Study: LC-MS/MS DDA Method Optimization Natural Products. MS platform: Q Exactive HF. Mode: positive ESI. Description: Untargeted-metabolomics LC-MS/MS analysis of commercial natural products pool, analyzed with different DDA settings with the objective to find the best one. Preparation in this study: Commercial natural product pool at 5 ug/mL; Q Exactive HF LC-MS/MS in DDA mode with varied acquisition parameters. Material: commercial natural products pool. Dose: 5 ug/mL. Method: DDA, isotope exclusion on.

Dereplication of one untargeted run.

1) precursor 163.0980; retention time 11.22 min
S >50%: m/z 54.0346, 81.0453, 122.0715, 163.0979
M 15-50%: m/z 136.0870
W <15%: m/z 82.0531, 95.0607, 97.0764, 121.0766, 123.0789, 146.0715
Ion formula C8H11N4+; adduct and structure open.
Annotated peaks: 54.0346 C3H4N+; 81.0453 C4H5N2+ (loss of C4H6N2); 95.0607 C5H7N2+ (loss of C3H4N2); 121.0766 C7H9N2+ (loss of CH2N2); 122.0715 C6H8N3+ (loss of C2H3N); 136.0870 C7H10N3+ (loss of HCN); 163.0979 C8H11N4+ (precursor)

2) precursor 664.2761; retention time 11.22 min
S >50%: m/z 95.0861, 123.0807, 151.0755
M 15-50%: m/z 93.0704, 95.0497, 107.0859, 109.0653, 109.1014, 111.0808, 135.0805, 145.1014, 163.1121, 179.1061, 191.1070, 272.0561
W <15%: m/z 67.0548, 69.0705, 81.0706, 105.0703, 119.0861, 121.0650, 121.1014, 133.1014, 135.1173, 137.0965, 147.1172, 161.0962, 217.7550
Ion formula C36H42NO11+; adduct and structure open.
Annotated peaks: 67.0548 C5H7+; 69.0705 C5H9+; 81.0706 C6H9+; 93.0704 C7H9+; 95.0497 C6H7O+; 95.0861 C7H11+; 105.0703 C8H9+; 107.0859 C8H11+; 109.0653 C7H9O+; 109.1014 C8H13+; 111.0808 C7H11O+; 119.0861 C9H11+; 121.0650 C8H9O+; 121.1014 C9H13+; 123.0807 C8H11O+; 133.1014 C10H13+; 135.0805 C9H11O+; 135.1173 C10H15+; 137.0965 C9H13O+; 145.1014 C11H13+; 147.1172 C11H15+; 151.0755 C9H11O2+; 161.0962 C11H13O+; 163.1121 C11H15O+; 179.1061 C11H15O2+; 191.1070 C12H15O2+; 272.0561 C14H10NO5+

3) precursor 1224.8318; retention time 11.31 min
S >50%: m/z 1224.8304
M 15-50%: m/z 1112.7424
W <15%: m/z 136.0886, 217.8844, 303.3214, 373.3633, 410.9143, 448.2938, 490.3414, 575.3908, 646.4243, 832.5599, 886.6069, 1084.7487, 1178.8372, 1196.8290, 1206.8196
Ion C62H111N11NaO12+, likely [M+Na]+ of C62H111N11O12; structure open. Likely class: Peptidomimetics.
Annotated peaks: 136.0886 C9H12O+•; 1112.7424 C55H99N11NaO11+; 1206.8196 C62H109N11NaO11+ (loss of H2O); 1224.8304 C62H111N11NaO12+ (precursor)
Structure candidates for C62H111N11O12 [M+Na]+, most likely first: CC=CCC(C)C(O)C1C(=O)NC(CC)C(=O)N(C)CC(=O)N(C)C(CC(C)C)C(=O)NC(C(C)C)C(=O)N(C)C(CC(C)C)C(=O)NC(C)C(=O)N(C)CC(=O)N(C)C(CC(C)C)C(=O)N(C)C(CC(C)C)C(=O)N(C)C(C(C)C)C(=O)N1C 0.07; CC=CCC(C)C(O)C1C(=O)NC(CC)C(=O)N(C)CC(=O)N(C)C(C(C)CC)C(=O)NC(C(C)C)C(=O)N(C)C(CC(C)C)C(=O)NC(C)C(=O)NC(C)C(=O)N(C)C(CC(C)C)C(=O)N(C)C(CC(C)C)C(=O)N(C)C(C(C)C)C(=O)N1C 0.04; CC=CCC(C)C(O)C1C(=O)NC(CC)C(=O)N(C)CC(=O)N(CC)C(C(C)C)C(=O)NC(C(C)C)C(=O)N(C)C(CC(C)C)C(=O)NC(C)C(=O)NC(C)C(=O)N(C)C(CC(C)C)C(=O)N(C)C(CC(C)C)C(=O)N(C)C(C(C)C)C(=O)N1C 0.04; CC=CCC(C)C(O)C1C(=O)NC(CC)C(=O)N(C)CC(=O)N(C)C(C(C)C)C(=O)NC(C(C)C)C(=O)N(C)C(CC(C)C)C(=O)NC(CC)C(=O)NC(C)C(=O)N(C)C(CC(C)C)C(=O)N(C)C(CC(C)C)C(=O)N(C)C(C(C)C)C(=O)N1C 0.03; something else 0.82

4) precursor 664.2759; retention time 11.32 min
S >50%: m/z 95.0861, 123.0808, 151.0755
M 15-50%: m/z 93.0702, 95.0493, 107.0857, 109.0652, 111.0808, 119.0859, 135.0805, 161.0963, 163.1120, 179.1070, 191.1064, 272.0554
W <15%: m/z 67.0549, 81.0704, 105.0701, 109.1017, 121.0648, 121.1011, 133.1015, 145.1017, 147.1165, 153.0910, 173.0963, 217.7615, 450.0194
Ion formula C36H42NO11+; adduct and structure open.
Annotated peaks: 67.0549 C5H7+; 81.0704 C6H9+; 93.0702 C7H9+; 95.0493 C6H7O+; 95.0861 C7H11+; 105.0701 C8H9+; 107.0857 C8H11+; 109.0652 C7H9O+; 109.1017 C8H13+; 111.0808 C7H11O+; 119.0859 C9H11+; 121.0648 C8H9O+; 121.1011 C9H13+; 123.0808 C8H11O+; 133.1015 C10H13+; 135.0805 C9H11O+; 145.1017 C11H13+; 147.1165 C11H15+; 151.0755 C9H11O2+; 153.0910 C9H13O2+; 161.0963 C11H13O+; 163.1120 C11H15O+; 173.0963 C12H13O+; 179.1070 C11H15O2+; 191.1064 C12H15O2+; 272.0554 C14H10NO5+

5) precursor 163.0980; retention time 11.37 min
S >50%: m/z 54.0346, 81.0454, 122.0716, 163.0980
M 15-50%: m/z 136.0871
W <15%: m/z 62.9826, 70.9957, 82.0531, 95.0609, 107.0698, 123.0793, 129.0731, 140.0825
Ion formula C8H11N4+; adduct and structure open.
Annotated peaks: 54.0346 C3H4N+; 81.0454 C4H5N2+ (loss of C4H6N2); 95.0609 C5H7N2+ (loss of C3H4N2); 122.0716 C6H8N3+ (loss of C2H3N); 136.0871 C7H10N3+ (loss of HCN); 163.0980 C8H11N4+ (precursor)

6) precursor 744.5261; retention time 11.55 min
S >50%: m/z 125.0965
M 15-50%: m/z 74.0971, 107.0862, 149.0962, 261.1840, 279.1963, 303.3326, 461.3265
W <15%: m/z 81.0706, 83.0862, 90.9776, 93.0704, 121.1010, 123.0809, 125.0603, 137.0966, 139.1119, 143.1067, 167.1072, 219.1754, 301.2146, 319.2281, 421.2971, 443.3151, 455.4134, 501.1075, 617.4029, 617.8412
Ion formula C40H74NO11+; adduct and structure open.
Annotated peaks: 81.0706 C6H9+; 83.0862 C6H11+; 93.0704 C7H9+; 107.0862 C8H11+; 121.1010 C9H13+; 123.0809 C8H11O+; 125.0603 C7H9O2+; 125.0965 C8H13O+; 137.0966 C9H13O+; 139.1119 C9H15O+; 143.1067 C8H15O2+; 149.0962 C10H13O+; 167.1072 C10H15O2+; 219.1754 C15H23O+; 279.1963 C17H27O3+; 319.2281 C20H31O3+

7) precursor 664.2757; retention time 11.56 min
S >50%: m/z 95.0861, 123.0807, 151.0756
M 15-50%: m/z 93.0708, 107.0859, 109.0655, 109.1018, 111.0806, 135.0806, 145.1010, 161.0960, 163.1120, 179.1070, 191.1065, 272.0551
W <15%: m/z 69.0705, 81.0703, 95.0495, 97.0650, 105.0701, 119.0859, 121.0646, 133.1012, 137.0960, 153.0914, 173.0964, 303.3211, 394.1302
Ion formula C36H42NO11+; adduct and structure open.
Annotated peaks: 69.0705 C5H9+; 81.0703 C6H9+; 93.0708 C7H9+; 95.0495 C6H7O+; 95.0861 C7H11+; 97.0650 C6H9O+; 105.0701 C8H9+; 107.0859 C8H11+; 109.0655 C7H9O+; 109.1018 C8H13+; 111.0806 C7H11O+; 119.0859 C9H11+; 121.0646 C8H9O+; 123.0807 C8H11O+; 133.1012 C10H13+; 135.0806 C9H11O+; 137.0960 C9H13O+; 145.1010 C11H13+; 151.0756 C9H11O2+; 153.0914 C9H13O2+; 161.0960 C11H13O+; 163.1120 C11H15O+; 173.0964 C12H13O+; 179.1070 C11H15O2+; 191.1065 C12H15O2+; 272.0551 C14H10NO5+; 394.1302 C22H20NO6+

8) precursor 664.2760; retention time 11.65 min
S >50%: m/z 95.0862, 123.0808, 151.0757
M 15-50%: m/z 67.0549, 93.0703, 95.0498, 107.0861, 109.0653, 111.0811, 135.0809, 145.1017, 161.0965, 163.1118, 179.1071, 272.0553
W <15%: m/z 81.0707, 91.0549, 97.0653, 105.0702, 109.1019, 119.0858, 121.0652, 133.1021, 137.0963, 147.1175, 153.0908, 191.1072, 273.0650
Ion formula C36H42NO11+; adduct and structure open.
Annotated peaks: 67.0549 C5H7+; 81.0707 C6H9+; 91.0549 C7H7+; 93.0703 C7H9+; 95.0498 C6H7O+; 95.0862 C7H11+; 97.0653 C6H9O+; 105.0702 C8H9+; 107.0861 C8H11+; 109.0653 C7H9O+; 109.1019 C8H13+; 111.0811 C7H11O+; 119.0858 C9H11+; 121.0652 C8H9O+; 123.0808 C8H11O+; 133.1021 C10H13+; 135.0809 C9H11O+; 137.0963 C9H13O+; 145.1017 C11H13+; 147.1175 C11H15+; 151.0757 C9H11O2+; 153.0908 C9H13O2+; 161.0965 C11H13O+; 163.1118 C11H15O+; 179.1071 C11H15O2+; 191.1072 C12H15O2+; 272.0553 C14H10NO5+
